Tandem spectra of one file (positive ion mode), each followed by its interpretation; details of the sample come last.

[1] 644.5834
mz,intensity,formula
75.0312,1,
79.0546,3,C6H7+
81.0702,17,C6H9+
83.0859,16,C6H11+
84.1081,1,
85.1015,3,C6H13+
88.0761,2,
93.0701,8,C7H9+
95.0856,23,C7H11+
97.0651,3,C6H9O+
97.1013,13,C7H13+
99.0444,8,C5H7O2+
102.0917,7,
107.0859,2,C8H11+
109.1015,15,C8H13+
111.1175,7,C8H15+
113.0964,2,C7H13O+
121.1016,13,C9H13+
123.1173,7,C9H15+
125.0964,3,C8H13O+
135.1169,16,C10H15+
139.1125,2,C9H15O+
149.1333,8,C11H17+
155.1899,1,
163.1493,3,C12H19+
195.1752,2,C13H23O+
247.2431,15,C18H31+
265.2526,31,C18H33O+
309.2794,11,C20H37O2+
327.2545,3,C19H35O4+
327.2886,17,C20H39O3+
362.3299,6,
382.0003,2,
644.5854,100,precursor
Annotation: Ion formula C38H78NO6+; adduct and structure open. Confidence 0.98. Retention time: 734 s.

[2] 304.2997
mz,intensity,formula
80.0498,17,C5H6N+
91.0542,1,C7H7+
113.0596,1,
212.2388,1,
304.2998,100,precursor
Annotation: [M]+ of C21H38N: Cetylpyridinium, CCCCCCCCCCCCCCCC[n+]1ccccc1, or an isomer much like it. Class: Pyridines and derivatives. Confidence 0.96. Retention time: 730 s.
Ranked candidates for C21H38N [M]+: Cetylpyridinium, CCCCCCCCCCCCCCCC[n+]1ccccc1: 0.96; none of these: 0.04

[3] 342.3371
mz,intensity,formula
118.0863,93,C5H12NO2+
310.2530,3,
342.3368,100,precursor
Annotation: Ion formula C21H44NO2+; adduct and structure open. Confidence 0.98. Retention time: 733 s.
Ranked candidates for C21H44NO2 [M]+: (2-hexadecoxy-2-oxoethyl)-trimethylazanium, CCCCCCCCCCCCCCCCOC(=O)C[N+](C)(C)C: 0.30; none of these: 0.70

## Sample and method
Source given for the study: environmental samples
Acquired on: Q Exactive
Run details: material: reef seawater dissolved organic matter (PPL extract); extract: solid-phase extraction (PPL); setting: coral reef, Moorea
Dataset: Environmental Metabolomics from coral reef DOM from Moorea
